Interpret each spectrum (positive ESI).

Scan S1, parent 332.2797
INTENSE, >25%: m/z 67.0547 [C5H7+]	81.0702 [C6H9+]	95.0857 [C7H11+]	109.1014 [C8H13+]	279.2322 [C18H31O2+ loss of 2 H2O + NH3]
MODERATE, 5-25%: m/z 55.0548 [C4H7+]	69.0703 [C5H9+]	79.0545 [C6H7+]	83.0858 [C6H11+]	93.0700 [C7H9+]	97.1013 [C7H13+]	107.0857 [C8H11+]	121.1013	123.1169 [C9H15+]	125.0962 [C8H13O+]	135.1170 [C10H15+]	137.1326 [C10H17+]	139.1119 [C9H15O+]	147.1170 [C11H15+]	149.1326 [C11H17+]	165.1278 [C11H17O+]	173.1175 [C9H17O3+]	173.1329 [C13H17+]	185.1174	189.1121 [C9H17O4+]	243.2110 [C18H27+ loss of H11NO4]	261.2216 [C18H29O+ loss of H9NO3]	297.2426 [C18H33O3+ loss of H2O + NH3]
FAINT, <5%: m/z 97.0649 [C6H9O+]	131.0857 [C10H11+]	133.1013 [C10H13+]	151.1484 [C11H19+]	155.1067 [C9H15O2+]	171.1019 [C9H15O3+]	203.1278 [C10H19O4+]	209.1539
Annotation?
C18H38NO4+; most likely C18H34O4 as [M+NH4]+. No structure assigned. Observed at 626 s.

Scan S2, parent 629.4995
INTENSE, >25%: m/z 81.0701 [C6H9+]	95.0856 [C7H11+]	279.2322 [C18H31O2+]
MODERATE, 5-25%: m/z 67.0546 [C5H7+]	69.0703 [C5H9+]	83.0857 [C6H11+]	93.0701 [C7H9+]	97.1013 [C7H13+]	107.0857 [C8H11+]	109.1013 [C8H13+]	121.1013	123.1169 [C9H15+]	125.0962 [C8H13O+]	135.1169 [C10H15+]	137.1327 [C10H17+]	139.1118 [C9H15O+]	147.1171 [C11H15+]	173.1327 [C13H17+]	185.1174 [C10H17O3+]	189.1123 [C9H17O4+]	243.2110 [C18H27+]	261.2216 [C18H29O+]	297.2429 [C18H33O3+]
FAINT, <5%: m/z 55.0548	79.0545 [C6H7+]	133.1015	149.1329 [C11H17+]	155.1068 [C9H15O2+]	161.1324	165.1278	171.1018 [C9H15O3+]	173.1174	195.1381	203.1279	209.1543 [C13H21O2+]	223.1698
What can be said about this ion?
Composition C36H69O8+; not identified further. Observed at 626 s.

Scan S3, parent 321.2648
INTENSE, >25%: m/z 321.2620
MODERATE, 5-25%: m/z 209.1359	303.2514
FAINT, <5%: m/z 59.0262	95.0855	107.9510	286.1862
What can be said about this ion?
Not annotated. Observed at 627 s.

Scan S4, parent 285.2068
INTENSE, >25%: m/z 81.0702 [C6H9+]	93.0700 [C7H9+]	107.0857 [C8H11+]	121.1013	133.1014 [C10H13+]	147.1171 [C11H15+]	203.1796 [C15H23+ loss of CH6O4]	249.1853 [C16H25O2+ loss of 2 H2O]	285.2062 [C16H29O4+ (precursor)]
MODERATE, 5-25%: m/z 55.0548 [C4H7+]	57.0704 [C4H9+]	67.0547 [C5H7+]	69.0703 [C5H9+]	79.0546 [C6H7+]	83.0858 [C6H11+]	91.0544 [C7H7+]	95.0856 [C7H11+]	97.0648 [C6H9O+]	97.1013 [C7H13+]	109.1015 [C8H13+]	111.1169 [C8H15+]	119.0858 [C9H11+]	123.0809 [C8H11O+]	123.1170 [C9H15+]	131.0857	135.0805	135.1171 [C10H15+]	137.0964 [C9H13O+]	149.0963	151.1118	161.1324	165.1276	213.1637	221.1905 [C15H25O+ loss of CH2O2 + H2O]	231.1749 [C16H23O+ loss of 3 H2O]	267.1961 [C16H27O3+ loss of H2O]
Which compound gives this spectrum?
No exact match. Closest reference: Nephromopsic acid, CCCCCCCCCCCCCC1OC(=O)C(C)C1C(=O)O ([M+H]+ 327.2530), shifted by -42.0470 (-C3H6). So [M+H]+ of C16H28O4. Likely change: C3H6 fewer (shorter chain). The formula is firmer than the structure. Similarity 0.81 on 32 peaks. Observed at 628 s.

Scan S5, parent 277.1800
INTENSE, >25%: m/z 137.0599 [C8H9O2+]
MODERATE, 5-25%: m/z 67.0547 [C5H7+]	81.0702 [C6H9+]	93.0701 [C7H9+]	95.0858 [C7H11+]	107.0857 [C8H11+]	109.0649 [C7H9O+]	111.0442 [C6H7O2+]	121.1013	135.0806 [C9H11O+]	135.1168 [C10H15+]	147.1171 [C11H15+]	161.0963 [C11H13O+]	203.1793 [C15H23+ loss of C2H2O3]	231.1752 [C16H23O+ loss of CH2O2]	277.1797 [C17H25O3+ (precursor)]
FAINT, <5%: m/z 55.0547	69.0703	79.0544	89.0598	91.0544	105.0701	109.1013	119.0856	125.0596	133.1015 [C10H13+]	149.0961	149.1331	151.0756	160.0753	161.1324	163.1121	170.0605	175.1120	213.1641	249.1849
Identity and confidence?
Composition C17H25O3+; not identified further. Observed at 638 s.

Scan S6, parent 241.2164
INTENSE, >25%: m/z 55.0548 [C4H7+]	57.0705 [C4H9+]	67.0547 [C5H7+]	69.0703 [C5H9+]	71.0860 [C5H11+]	81.0701 [C6H9+]	83.0858 [C6H11+]	85.1015 [C6H13+]	93.0701 [C7H9+]	95.0856 [C7H11+]	97.0649 [C6H9O+]	97.1012 [C7H13+]	107.0856 [C8H11+]	109.1015 [C8H13+]	121.1012	123.1169 [C9H15+]	135.1171	149.1328	163.1485 [C12H19+ loss of C3H10O2]	181.1593 [C12H21O+ loss of C3H8O]	205.1956 [C15H25+ loss of 2 H2O]	223.2054 [C15H27O+ loss of H2O]
MODERATE, 5-25%: m/z 79.0546 [C6H7+]	83.0495 [C5H7O+]	85.0650 [C5H9O+]	111.0441	111.0805 [C7H11O+]	111.1170 [C8H15+]	125.0963 [C8H13O+]	129.0548	139.1121 [C9H15O+]	153.1276 [C10H17O+ loss of C5H12O]	158.9723	167.1429 [C11H19O+ loss of C4H10O]	200.2009	223.1700
Identity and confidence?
Level 3: related to the [M+H-H2O]+ ion of 16-hydroxypalmitic acid, O=C(O)CCCCCCCCCCCCCCCO, with -CH2 (-14.0157 Da). That gives C15H29O2+. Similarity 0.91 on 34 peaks. Observed at 639 s.

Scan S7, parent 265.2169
INTENSE, >25%: m/z 67.0547 [C5H7+]	81.0702 [C6H9+]	95.0857 [C7H11+]	109.1013 [C8H13+]	265.2167 [C17H29O2+ (precursor)]
MODERATE, 5-25%: m/z 69.0704 [C5H9+]	83.0858 [C6H11+]	93.0701 [C7H9+]	97.1015 [C7H13+]	107.0856 [C8H11+]	121.1014	123.1170 [C9H15+]	133.1015 [C10H13+]	135.1172 [C10H15+]	149.1327 [C11H17+]	201.0961	247.2058 [C17H27O+ loss of H2O]
FAINT, <5%: m/z 55.0549 [C4H7+]	57.0705 [C4H9+]	79.0545 [C6H7+]	131.0855	137.1329 [C10H17+]	147.1173 [C11H15+]	149.0237	151.1117	163.1483	165.1276	173.1326	181.1225	185.0834	192.0907	195.1381	209.1535	210.1016	229.1956 [C17H25+ loss of 2 H2O]	247.2414
Annotation?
Composition C17H29O2+; not identified further. Class: Fatty Acyls. Observed at 639 s.

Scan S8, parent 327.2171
INTENSE, >25%: m/z 137.0598 [C8H9O2+]	277.1802 [C17H25O3+ loss of CH6O2]
MODERATE, 5-25%: m/z 81.0702 [C6H9+]	111.0442 [C6H7O2+]	135.1172 [C10H15+]	147.1168 [C11H15+]	161.0964 [C11H13O+]	203.1798 [C15H23+]	231.1747 [C16H23O+ loss of C2H8O4]	249.1852 [C16H25O2+ loss of C2H6O3]	295.1908 [C17H27O4+ loss of CH4O]
FAINT, <5%: m/z 69.0703	83.0857	95.0159	95.0857 [C7H11+]	107.0854	109.0647	109.1012	119.0853	121.1014	123.1167	125.0598	135.0806	137.1326	149.0961	149.1328	151.0756	161.1325	163.1120	165.0910	175.1114 [C12H15O+]	179.1069	193.1227	213.1645	221.1907	241.1594
Which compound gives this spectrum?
Composition C18H31O5+; not identified further. Observed at 641 s.

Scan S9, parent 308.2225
INTENSE, >25%: m/z 55.0548 [C4H7+]	67.0547 [C5H7+]	69.0703 [C5H9+]	79.0545 [C6H7+]	81.0702 [C6H9+]	91.0544 [C7H7+]	93.0700 [C7H9+]	95.0858 [C7H11+]	97.1013 [C7H13+]	98.9843	108.0809 [C7H10N+]	148.1122 [C10H14N+]	290.2119 [C18H28NO2+ loss of H2O]
MODERATE, 5-25%: m/z 80.0498 [C5H6N+]	83.0493 [C5H7O+]	83.0856 [C6H11+]	98.0965 [C6H12N+]	105.0700 [C8H9+]	106.0651 [C7H8N+]	107.0855 [C8H11+]	109.1012 [C8H13+]	117.0705 [C9H9+]	119.0856 [C9H11+]	120.0810 [C8H10N+]	121.1013	123.1170 [C9H15+]	125.0965 [C8H13O+]	131.0857 [C10H11+]	133.1016 [C10H13+]	134.0966 [C9H12N+]	137.1331 [C10H17+]	147.1167 [C11H15+]	204.1390 [C13H18NO+]	222.1487 [C13H20NO2+ loss of C5H10O]	262.1803 [C16H24NO2+ loss of C2H6O]	308.2222 [C18H30NO3+ (precursor)]
Annotation?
Composition C18H30NO3+; not identified further. Observed at 652 s.

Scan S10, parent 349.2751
INTENSE, >25%: m/z 331.2636 [C22H35O2+ loss of H2O]
MODERATE, 5-25%: m/z 69.0704 [C5H9+]	133.1018 [C10H13+]	191.1436 [C13H19O+]	303.2677 [C21H35O+ loss of CH2O2]
FAINT, <5%: m/z 55.0550	81.0704	93.0704	95.0860	107.0863	109.1018	121.1015	135.0805	135.1177	145.1012	175.1484	179.1435	189.1647	252.2124	349.2747 [C22H37O3+ (precursor)]
Identity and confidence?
Composition C22H37O3+; not identified further. Observed at 654 s.

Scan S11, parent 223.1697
INTENSE, >25%: m/z 67.0546 [C5H7+]	81.0701 [C6H9+]	95.0856 [C7H11+]	109.1013 [C8H13+]	223.1694 [C14H23O2+ (precursor)]
MODERATE, 5-25%: m/z 79.0545 [C6H7+]	93.0700 [C7H9+]	107.0856 [C8H11+]	121.1013	123.1171 [C9H15+]	131.0857	140.9623	145.1015 [C11H13+ loss of C3H10O2]	149.0959 [C10H13O+ loss of C4H10O]	163.1482 [C12H19+ loss of C2H4O2]	187.1483 [C14H19+ loss of 2 H2O]	205.1590 [C14H21O+ loss of H2O]
FAINT, <5%: m/z 55.0547 [C4H7+]	69.0703 [C5H9+]	83.0857 [C6H11+]	85.0648	91.0542 [C7H7+]	105.0699 [C8H9+]	112.9668	119.0854 [C9H11+]	123.0806 [C8H11O+]	125.0961	135.0805 [C9H11O+ loss of C5H12O]	135.1172 [C10H15+ loss of C4H8O2]	147.1163 [C11H15+ loss of C3H8O2]	158.9724	159.1168 [C12H15+ loss of C2H8O2]	161.1326 [C12H17+ loss of C2H6O2]	163.1119 [C11H15O+ loss of C3H8O]	167.1065 [C10H15O2+ loss of C4H8]	177.1641 [C13H21+ loss of CH2O2]
Best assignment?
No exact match. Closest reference: FA 18:3 ([M+H]+ 279.2319), shifted by -56.0626 (-C4H8). Ion C14H23O2+, neutral C14H22O2. Likely change: C4H8 fewer (shorter chain). Treat the relationship as a lead only. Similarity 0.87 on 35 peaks. Observed at 655 s.

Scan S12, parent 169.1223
INTENSE, >25%: m/z 67.0546 [C5H7+]	81.0701 [C6H9+ loss of C4H8O2]	91.0543 [C7H7+ loss of C3H10O2]	107.0856 [C8H11+ loss of C2H6O2]	109.1013 [C8H13+ loss of C2H4O2]	133.1013 [C10H13+ loss of 2 H2O]	151.1119 [C10H15O+ loss of H2O]
MODERATE, 5-25%: m/z 55.0547 [C4H7+]	69.0702 [C5H9+]	71.0495 [C4H7O+ loss of C6H10O]	79.0546 [C6H7+ loss of C4H10O2]	85.0650 [C5H9O+ loss of C5H8O]	93.0698 [C7H9+ loss of C3H8O2]	105.0700 [C8H9+ loss of C2H8O2]	123.1170 [C9H15+ loss of CH2O2]	124.1124	125.1072	169.1225 [C10H17O2+ (precursor)]
FAINT, <5%: m/z 55.0184	57.0340	57.0705	70.0661	71.0464	76.9602	83.0495	83.0858	95.0857 [C7H11+ loss of C3H6O2]	97.0648	99.0446	100.1123	109.0650	117.0691	123.0802	126.1277	129.0087	140.1312
What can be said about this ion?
Composition C10H17O2+; not identified further. Class: Lactones. Observed at 657 s.

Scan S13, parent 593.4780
INTENSE, >25%: m/z 67.0546 [C5H7+]	81.0701 [C6H9+]	95.0856 [C7H11+]	109.1013 [C8H13+]	123.1169 [C9H15+]	279.2322 [C18H31O2+]
MODERATE, 5-25%: m/z 69.0703 [C5H9+]	83.0858 [C6H11+]	93.0699 [C7H9+]	97.1013 [C7H13+]	107.0857 [C8H11+]	119.0857 [C9H11+]	121.1013	133.1013 [C10H13+]	135.1170 [C10H15+]	137.1326 [C10H17+]	147.1171 [C11H15+]	161.1328 [C12H17+]	165.1276 [C11H17O+]	173.1327 [C13H17+]	179.1432 [C12H19O+]	187.1482 [C14H19+]	223.1697 [C14H23O2+]	243.2109 [C18H27+]	261.2216 [C18H29O+]
FAINT, <5%: m/z 55.0548 [C4H7+]	79.0544	105.0699 [C8H9+]	131.0855 [C10H11+]	145.1014	149.1324 [C11H17+]	151.1120	151.1483	163.1484	195.1385	209.1538 [C13H21O2+]
What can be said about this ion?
Composition C36H65O6+; not identified further. Observed at 657 s.

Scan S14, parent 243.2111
INTENSE, >25%: m/z 243.2111 [C18H27+ (precursor)]
MODERATE, 5-25%: m/z 81.0701 [C6H9+]	95.0857 [C7H11+]	105.0701 [C8H9+]	109.1013 [C8H13+]	119.0857 [C9H11+]	121.1014	131.0857 [C10H11+]	133.1013 [C10H13+]	135.1169 [C10H15+]	145.1013 [C11H13+ loss of C7H14]	147.1170 [C11H15+ loss of C7H12]	159.1170 [C12H15+ loss of C6H12]	161.1327 [C12H17+ loss of C6H10]	173.1327 [C13H17+ loss of C5H10]	187.1482 [C14H19+ loss of C4H8]	201.1640 [C15H21+ loss of C3H6]
FAINT, <5%: m/z 55.0550 [C4H7+]	57.0705 [C4H9+]	67.0546 [C5H7+]	69.0703 [C5H9+]	71.0859	79.0546 [C6H7+]	83.0858 [C6H11+]	91.0543 [C7H7+]	93.0701 [C7H9+]	97.1015 [C7H13+]	107.0856 [C8H11+]	117.0699 [C9H9+]	123.1167 [C9H15+]	149.1326 [C11H17+ loss of C7H10]	163.1485 [C12H19+ loss of C6H8]	171.1173	175.1484 [C13H19+ loss of C5H8]	215.1796 [C16H23+ loss of C2H4]
What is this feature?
Composition C18H27+; not identified further. Observed at 657 s.

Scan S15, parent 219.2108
INTENSE, >25%: m/z 81.0701 [C6H9+]	93.0700 [C7H9+]	107.0856 [C8H11+]	121.1013	135.1169 [C10H15+ loss of C6H12]	149.1327 [C11H17+ loss of C5H10]	219.2110 [C16H27+ (precursor)]
MODERATE, 5-25%: m/z 67.0547 [C5H7+]	69.0702 [C5H9+]	79.0547 [C6H7+]	83.0857 [C6H11+]	95.0856 [C7H11+]	109.1013 [C8H13+]	123.1173 [C9H15+ loss of C7H12]	137.1327 [C10H17+ loss of C6H10]	163.1483 [C12H19+ loss of C4H8]	177.1644 [C13H21+ loss of C3H6]	201.1643
FAINT, <5%: m/z 52.9382	55.0548 [C4H7+]	57.0704 [C4H9+]	65.0390	91.8871	97.1012 [C7H13+]	151.1491 [C11H19+ loss of C5H8]	155.0008	173.0064	178.0167	199.1831
Best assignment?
Composition C16H27+; not identified further. Observed at 659 s.

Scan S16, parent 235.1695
INTENSE, >25%: m/z 235.1695 [C15H23O2+ (precursor)]
MODERATE, 5-25%: m/z 57.0704 [C4H9+]	179.1068 [C11H15O2+ loss of C4H8]
FAINT, <5%: m/z 67.0546 [C5H7+]	81.0703 [C6H9+]	82.0756	95.0853 [C7H11+]	98.0060	109.1012 [C8H13+]	119.0851	121.1011	123.0445 [C7H7O2+]	163.2002	217.1949
What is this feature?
Composition C15H23O2+; not identified further. Observed at 663 s.

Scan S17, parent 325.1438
INTENSE, >25%: m/z 167.0856 [C13H11+]	195.0805 [C14H11O+]	205.0646 [C15H9O+]	223.0757 [C15H11O2+]	233.0601	251.0706 [C16H11O3+ loss of C4H10O]	251.1071 [C17H15O2+ loss of C3H6O2]
MODERATE, 5-25%: m/z 69.0703 [C5H9+]	81.0702 [C6H9+]	95.0857 [C7H11+]	97.0651 [C6H9O+]	129.0704 [C10H9+]	178.0781	179.0859 [C14H11+]	307.2635
FAINT, <5%: m/z 67.0546	71.0496	83.0858	91.0544	93.0702	105.0337	109.1015 [C8H13+]	116.9726	121.1015	135.0808	143.8506	145.0287 [C9H5O2+]	177.0702	279.1040
Which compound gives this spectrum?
C20H21O4+; most likely C20H20O4 as [M+H]+. No structure assigned. Observed at 664 s.
Structure candidates for C20H20O4 [M+H]+, most likely first: diethyl (E)-2,3-diphenylbut-2-enedioate, CCOC(=O)C(=C(C(=O)OCC)c1ccccc1)c1ccccc1: 34%; none of these: 66%

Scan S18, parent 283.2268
INTENSE, >25%: m/z 57.0704 [C4H9+]	67.0547 [C5H7+]	71.0859 [C5H11+]	81.0702 [C6H9+]	83.0858 [C6H11+]	95.0857 [C7H11+]	109.1014 [C8H13+]	135.1170 [C10H15+]	223.2061	265.2169 [C17H29O2+ loss of H2O]	283.2274 [C17H31O3+ (precursor)]
MODERATE, 5-25%: m/z 55.0548 [C4H7+]	69.0703 [C5H9+]	71.0495 [C4H7O+]	79.0545 [C6H7+]	85.1015 [C6H13+]	93.0701 [C7H9+]	97.0649 [C6H9O+]	97.1014 [C7H13+]	107.0857 [C8H11+]	111.1170 [C8H15+]	121.1015	123.1170 [C9H15+]	149.1328 [C11H17+]	163.1485 [C12H19+]	165.1641 [C12H21+]	183.1748	247.2061 [C17H27O+ loss of 2 H2O]	247.2430	265.2522
FAINT, <5%: m/z 83.0493 [C5H7O+]	85.0649 [C5H9O+]	133.1013	137.1328 [C10H17+]	147.1171	205.1960
Annotation?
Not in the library, but it fragments like FA 16:1 offset by +27.9949 = +CO. Likely C17H30O3, observed as [M+H]+. The link is tentative. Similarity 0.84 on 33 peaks. Observed at 664 s.

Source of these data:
Acquired on: Q Exactive
Method: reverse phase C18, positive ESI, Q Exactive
Extract: methanol-water 1:1
Material: Lettuce
Dataset: Burger ingredients common human diet
MassIVE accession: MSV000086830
